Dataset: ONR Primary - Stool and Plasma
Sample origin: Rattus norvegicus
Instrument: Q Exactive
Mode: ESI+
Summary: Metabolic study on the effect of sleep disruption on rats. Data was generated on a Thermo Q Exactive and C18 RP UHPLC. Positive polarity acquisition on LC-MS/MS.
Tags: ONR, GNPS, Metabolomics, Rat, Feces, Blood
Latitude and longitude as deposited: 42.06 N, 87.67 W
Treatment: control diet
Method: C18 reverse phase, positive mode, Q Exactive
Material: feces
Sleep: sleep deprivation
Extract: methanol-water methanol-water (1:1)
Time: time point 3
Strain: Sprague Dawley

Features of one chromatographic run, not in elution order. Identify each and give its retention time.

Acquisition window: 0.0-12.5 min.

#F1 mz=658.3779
60.0452 (Intensität 7) (C2H6NO+); 70.0658 (Intensität 18) (C4H8N+); 86.0970 (Intensität 12) (C5H12N+); 105.0662 (Intensität 20) (C3H9N2O2+); 181.0606 (Intensität 10) (C8H9N2O3+); 199.0710 (Intensität 6) (C8H11N2O4+); 216.0979 (Intensität 100) (C8H14N3O4+); 217.1192 (Intensität 23); 329.1821 (Intensität 53); 442.2672 (Intensität 7) (C20H36N5O6+)
#F2 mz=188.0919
69.0341 (Intensität 19) (C4H5O+); 70.0658 (Intensität 100) (C4H8N+); 86.0971 (Intensität 14) (C5H12N+); 110.0604 (Intensität 15) (C6H8NO+ (C2H6O3 lost)); 111.0445 (Intensität 20) (C6H7O2+ (C2H7NO2 lost)); 128.0708 (Intensität 47) (C6H10NO2+ (C2H4O2 lost)); 146.0604 (Intensität 30); 160.0755 (Intensität 33); 170.0813 (Intensität 12) (C8H12NO3+ (H2O lost)); 188.0918 (Intensität 19) (C8H14NO4+ precursor)
#F3 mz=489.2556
86.0969 (Intensität 100) (C5H12N+); 87.1003 (Intensität 4); 102.0554 (Intensität 9) (C4H8NO2+); 132.1018 (Intensität 18) (C6H14NO2+); 201.1233 (Intensität 6) (C9H17N2O3+); 215.1390 (Intensität 33) (C10H19N2O3+); 229.1181 (Intensität 4) (C10H17N2O4+); 243.1341 (Intensität 23) (C11H19N2O4+); 247.1293 (Intensität 13) (C10H19N2O5+); 358.1611 (Intensität 9) (C15H24N3O7+)
#F4 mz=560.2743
70.0658 (Intensität 77) (C4H8N+); 72.0814 (Intensität 6) (C4H10N+); 86.0970 (Intensität 42) (C5H12N+); 173.0925 (Intensität 9) (C7H13N2O3+); 183.0765 (Intensität 8) (C8H11N2O3+); 201.0874 (Intensität 15) (C8H13N2O4+); 201.1240 (Intensität 5) (C9H17N2O3+); 247.0850 (Intensität 5); 247.1110 (Intensität 100); 248.1146 (Intensität 6)
#F5 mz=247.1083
70.0658 (Intensität 58); 86.0971 (Intensität 11); 124.0872 (Intensität 9); 130.0653 (Intensität 25) (C9H8N+ indolylmethyl (quinolinium)); 146.0600 (Intensität 20) (C9H8NO+); 159.0917 (Intensität 90) (C10H11N2+ tryptophan immonium); 170.0601 (Intensität 16) (C11H8NO+ (C2H7NO2 lost)); 188.0708 (Intensität 100) (C11H10NO2+ (piece *C(Cc1c[nH]c2ccccc12)C(=O)O)); 201.1024 (Intensität 60) (C12H13N2O+ (CH2O2 lost)); 205.0970 (Intensität 13) (C11H13N2O2+ (C2H2O lost))
#F6 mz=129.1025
72.0815 (Intensität 100) (C4H10N+ (C2H3NO lost)); 82.0657 (Intensität 6) (C5H8N+ (CH5NO lost)); 84.0450 (Intensität 86) (C4H6NO+ (C2H7N lost)); 84.0814 (Intensität 70) (C5H10N+ (CH3NO lost)); 88.9531 (Intensität 12); 97.0080 (Intensität 28); 112.1123 (Intensität 14); 120.0237 (Intensität 8); 123.9657 (Intensität 9); 129.1023 (Intensität 17) (C6H13N2O+ precursor)
#F7 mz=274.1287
69.0342 (Intensität 24) (C4H5O+); 83.0497 (Intensität 56) (C5H7O+); 86.0605 (Intensität 42) (C4H8NO+); 104.0710 (Intensität 60) (C4H10NO2+); 110.0602 (Intensität 14) (C6H8NO+); 111.0444 (Intensität 96) (C6H7O2+); 112.0760 (Intensität 12) (C6H10NO+); 128.0707 (Intensität 30) (C6H10NO2+); 214.1072 (Intensität 100) (C10H16NO4+ (C2H4O2 lost)); 274.1286 (Intensität 67) (C12H20NO6+ precursor)
#F8 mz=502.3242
72.0815 (Intensität 94) (C4H10N+); 86.0970 (Intensität 100) (C5H12N+); 143.1178 (Intensität 55) (C7H15N2O+); 171.1128 (Intensität 58) (C8H15N2O2+); 185.1648 (Intensität 24) (C10H21N2O+); 213.1601 (Intensität 16) (C11H21N2O2+); 215.1391 (Intensität 14) (C10H19N2O3+); 225.1594 (Intensität 18) (C12H21N2O2+); 233.1497 (Intensität 16) (C10H21N2O4+); 270.1810 (Intensität 61) (C13H24N3O3+)
#F9 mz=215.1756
70.0658 (Intensität 97) (C4H8N+); 72.0815 (Intensität 53) (C4H10N+); 74.0607 (Intensität 12) (C3H8NO+); 86.0969 (Intensität 34) (C5H12N+); 114.0917 (Intensität 98) (C6H12NO+); 131.1180 (Intensität 100) (C6H15N2O+ (C5H8O lost)); 156.1384 (Intensität 22) (C9H18NO+ (C2H5NO lost)); 157.0260 (Intensität 23); 187.1440 (Intensität 19) (C9H19N2O2+ (C2H4 lost)); 215.1758 (Intensität 17) (C11H23N2O2+ precursor)
#F10 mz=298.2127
70.0655 (Intensität 23) (C4H8N+); 72.0815 (Intensität 10) (C4H10N+); 84.0813 (Intensität 12) (C5H10N+); 86.0970 (Intensität 31) (C5H12N+); 110.0717 (Intensität 82) (C5H8N3+); 120.0809 (Intensität 6) (C8H10N+); 136.0755 (Intensität 7) (C8H10NO+); 156.0771 (Intensität 25) (C6H10N3O2+); 252.2068 (Intensität 26) (C14H26N3O+ (CH2O2 lost)); 298.2125 (Intensität 100) (C15H28N3O3+ precursor)
#F11 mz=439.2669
72.0815 (Intensität 9) (C4H10N+); 86.0970 (Intensität 51) (C5H12N+); 110.0716 (Intensität 80) (C5H8N3+); 136.0762 (Intensität 7) (C8H10NO+); 138.0663 (Intensität 7) (C6H8N3O+); 195.0878 (Intensität 13) (C8H11N4O2+); 199.1802 (Intensität 10) (C11H23N2O+); 213.0982 (Intensität 100) (C8H13N4O3+); 364.2328 (Intensität 9); 439.2651 (Intensität 12) (C20H35N6O5+ precursor)
#F12 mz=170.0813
72.0815 (Intensität 12); 82.0656 (Intensität 12) (C5H8N+ (C3H4O3 lost)); 83.0497 (Intensität 21) (C5H7O+ (C3H5NO2 lost)); 86.0608 (Intensität 6); 86.0970 (Intensität 26); 100.0760 (Intensität 7) (C5H10NO+ (C3H2O2 lost)); 110.0604 (Intensität 45) (C6H8NO+ (C2H4O2 lost)); 111.0444 (Intensität 67) (C6H7O2+ (C2H5NO lost)); 128.0707 (Intensität 100) (C6H10NO2+ (C2H2O lost)); 170.0809 (Intensität 11) (C8H12NO3+ precursor)
#F13 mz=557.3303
70.0658 (Intensität 74) (C4H8N+); 74.0607 (Intensität 34) (C3H8NO+); 86.0970 (Intensität 21) (C5H12N+); 182.1290 (Intensität 29) (C9H16N3O+); 183.1132 (Intensität 21) (C9H15N2O2+); 200.1397 (Intensität 19) (C9H18N3O2+); 228.1349 (Intensität 30) (C10H18N3O3+); 229.1546 (Intensität 100) (C11H21N2O3+); 329.1822 (Intensität 17) (C14H25N4O5+); 330.2028 (Intensität 23) (C15H28N3O5+)
#F14 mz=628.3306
70.0658 (Intensität 100) (C4H8N+); 72.0815 (Intensität 11) (C4H10N+); 127.0864 (Intensität 13) (C6H11N2O+); 155.0816 (Intensität 49) (C7H11N2O2+); 186.1239 (Intensität 22) (C8H16N3O2+); 187.0716 (Intensität 14) (C7H11N2O4+); 243.1342 (Intensität 17) (C11H19N2O4+); 284.1241 (Intensität 55) (C12H18N3O5+); 415.2186 (Intensität 100) (C18H31N4O7+); 416.2218 (Intensität 10)
#F15 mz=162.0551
91.0547 (Intensität 6) (C7H7+ (C2HNO2 lost)); 116.0495 (Intensität 5) (C8H6N+ (CH2O2 lost)); 118.0654 (Intensität 100) (C8H8N+ (CO2 lost)); 119.0690 (Intensität 4); 134.0602 (Intensität 5) (C8H8NO+ (CO lost)); 139.9822 (Intensität 3); 144.0445 (Intensität 13) (C9H6NO+ (H2O lost)); 162.0549 (Intensität 50) (C9H8NO2+ precursor)
#F16 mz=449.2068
70.0658 (Intensität 6) (C4H8N+); 72.0816 (Intensität 9) (C4H10N+); 86.0970 (Intensität 100) (C5H12N+); 104.0532 (Intensität 7) (C4H10NS+); 141.0658 (Intensität 7) (C6H9N2O2+); 150.0584 (Intensität 14) (C5H12NO2S+); 159.0764 (Intensität 6) (C6H11N2O3+); 187.0716 (Intensität 8) (C7H11N2O4+); 201.1241 (Intensität 7) (C9H17N2O3+); 263.1418 (Intensität 14) (C11H23N2O3S+)
#F17 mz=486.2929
70.0658 (Intensität 62) (C4H8N+); 72.0815 (Intensität 7) (C4H10N+); 86.0969 (Intensität 22) (C5H12N+); 157.0974 (Intensität 18) (C7H13N2O2+); 157.1333 (Intensität 11) (C8H17N2O+); 185.0925 (Intensität 16) (C8H13N2O3+); 185.1281 (Intensität 12) (C9H17N2O2+); 215.1391 (Intensität 100) (C10H19N2O3+); 284.1608 (Intensität 6) (C13H22N3O4+); 302.1703 (Intensität 20) (C13H24N3O5+)
#F18 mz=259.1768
84.0814 (Intensität 25) (C5H10N+); 86.0607 (Intensität 25) (C4H8NO+); 86.0969 (Intensität 47) (C5H12N+); 128.0821 (Intensität 76) (C5H10N3O+); 130.0865 (Intensität 21); 146.0920 (Intensität 44) (C5H12N3O2+); 147.1126 (Intensität 29) (C6H15N2O2+); 154.1223 (Intensität 53) (C9H16NO+); 200.1278 (Intensität 100) (C10H18NO3+ (CH5N3 lost)); 259.1764 (Intensität 81) (C11H23N4O3+ precursor)
#F19 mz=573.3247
72.0814 (Intensität 100) (C4H10N+); 101.0713 (Intensität 30) (C4H9N2O+); 102.0555 (Intensität 26) (C4H8NO2+); 129.0660 (Intensität 50) (C5H9N2O2+); 171.1491 (Intensität 70) (C9H19N2O+); 183.1129 (Intensität 22) (C9H15N2O2+); 199.1441 (Intensität 36) (C10H19N2O2+); 229.1181 (Intensität 38) (C10H17N2O4+); 256.1652 (Intensität 40) (C12H22N3O3+); 258.1082 (Intensität 26) (C10H16N3O5+)
#F20 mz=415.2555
70.0658 (Intensität 71) (C4H8N+); 72.0815 (Intensität 13) (C4H10N+); 84.0812 (Intensität 6) (C5H10N+); 86.0970 (Intensität 41) (C5H12N+); 166.0855 (Intensität 4) (C9H12NO2+); 173.1282 (Intensität 8) (C8H17N2O2+); 194.0811 (Intensität 4) (C10H12NO3+); 215.1391 (Intensität 100) (C10H19N2O3+); 216.1413 (Intensität 5); 302.1726 (Intensität 6)

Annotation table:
F1 (658.3779): Ion C29H52N7O10+, likely [M+H]+ of C29H51N7O10; structure open. Observed at 2.8 min.
F2 (188.0919): Composition C8H14NO4+; not identified further. Observed at 2.7 min.
Structure candidates, most likely first: 0.13 CC(=O)NC1COC2C(O)COC12 as [M+H]+; 0.05 CC(=O)NC(C(O)C=O)C(O)C(C)O as [M+H-H2O]+; 0.05 4-acetamido-4,6-dideoxy-galactose, CC(=O)NC1C(C)OC(O)C(O)C1O as [M+H-H2O]+; 0.03 N-(3,4,5-trihydroxy-6-methyloxan-2-yl)acetamide, CC(=O)NC1OC(C)C(O)C(O)C1O as [M+H-H2O]+; 0.74 not listed
F3 (489.2556): Ion C21H37N4O9+, likely [M+H]+ of C21H36N4O9; structure open. (p = 0.98). Observed at 2.5 min.
F4 (560.2743): Composition C24H42N5O8S+; not identified further. Likely class: Polypeptides. Observed at 2.8 min.
F5 (247.1083): N-Acetyltryptophan, C13H14N2O3, [M+H]+, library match (level 2). SMILES CC(=O)NC(Cc1c[nH]c2ccccc12)C(=O)O. Observed at 2.9 min.
F6 (129.1025): Composition C6H13N2O+; not identified further. Possibly formed in the source. Observed at 2.1 min.
F7 (274.1287): Composition C12H20NO6+; not identified further. Observed at 2.5 min.
F8 (502.3242): Ion C23H44N5O7+, likely [M+H]+ of C23H43N5O7; structure open. Likely class: Carboxylic acids and derivatives. (p = 0.98). Observed at 2.7 min.
F9 (215.1756): Ion C11H23N2O2+, likely [M+H]+ of C11H22N2O2; structure open. (p = 0.92). Observed at 2.5 min.
F10 (298.2127): Ion C15H28N3O3+, likely [M+H]+ of C15H27N3O3; structure open. (p = 0.71). Observed at 2.5 min.
F11 (439.2669): Ion C20H35N6O5+, likely [M+H]+ of C20H34N6O5; structure open. Likely class: Polypeptides. Observed at 2.2 min.
Structure candidates for C20H34N6O5 [M+H]+, most likely first: 0.04 CCC(C)C(N)C(=O)NC(C(=O)NC(Cc1cnc[nH]1)C(=O)NCC(=O)O)C(C)CC (in silico); 0.03 CCC(C)C(NC(=O)C(N)CC(C)C)C(=O)NC(Cc1cnc[nH]1)C(=O)NCC(=O)O (in silico); 0.03 CC(C)CC(N)C(=O)NC(CC(C)C)C(=O)NC(Cc1cnc[nH]1)C(=O)NCC(=O)O (in silico); 0.03 CCC(C)C(N)C(=O)NC(CC(C)C)C(=O)NC(Cc1cnc[nH]1)C(=O)NCC(=O)O (in silico); 0.87 not listed
F12 (170.0813): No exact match. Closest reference: 2-Acetamidophenol, CC(=O)Nc1ccccc1O ([M+H]+ 152.0706), shifted by +18.0106 (+H2O). That gives C8H12NO3+. The link is tentative. Observed at 2.7 min.
F13 (557.3303): Ion C25H45N6O8+, likely [M+H]+ of C25H44N6O8; structure open. Observed at 2.6 min.
F14 (628.3306): Ion C27H46N7O10+, likely [M+H]+ of C27H45N7O10; structure open. Likely class: Carboxylic acids and derivatives. (p = 0.93). Observed at 2.6 min.
F15 (162.0551): C9H7NO2, seen as [M+H]+. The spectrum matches Indole-3-carboxylic acid, O=C(O)c1c[nH]c2ccccc12 (MSI level 2). (Organoheterocyclic compounds / Indoles and derivatives). Observed at 2.9 min.
F16 (449.2068): Ion C18H33N4O7S+, likely [M+H]+ of C18H32N4O7S; structure open. Likely class: Polypeptides. Observed at 2.4 min.
F17 (486.2929): Ion C22H40N5O7+, likely [M+H]+ of C22H39N5O7; structure open. Likely class: Polypeptides. Observed at 2.4 min.
Structure candidates for C22H39N5O7 [M+H]+, most likely first: 0.06 CC(C)CC(NC(=O)C(C)N)C(=O)NC(CO)C(=O)N1CCCC1C(=O)NC(C(=O)O)C(C)C (in silico); 0.06 CC(C)CC(N)C(=O)NC(C)C(=O)NC(CO)C(=O)N1CCCC1C(=O)NC(C(=O)O)C(C)C (in silico); 0.88 not listed
F18 (259.1768): Ion C11H23N4O3+, likely [M+H]+ of C11H22N4O3; structure open. Likely class: Carboxylic acids and derivatives. (p = 0.94). Observed at 1.6 min.
F19 (573.3247): Ion C25H45N6O9+, likely [M+H]+ of C25H44N6O9; structure open. Likely class: Carboxylic acids and derivatives. (p = 0.98). Observed at 2.3 min.
F20 (415.2555): Ion C19H35N4O6+, likely [M+H]+ of C19H34N4O6; structure open. Likely class: Polypeptides. (p = 0.97). Observed at 2.1 min.
Structure candidates for C19H34N4O6 [M+H]+, most likely first: 0.08 CCC(C)C(NC(=O)C(N)CO)C(=O)N1CCCC1C(=O)NC(C(=O)O)C(C)C (in silico); 0.04 CC(C)CC(NC(=O)C(N)CO)C(=O)N1CCCC1C(=O)NC(C(=O)O)C(C)C (in silico); 0.88 not listed
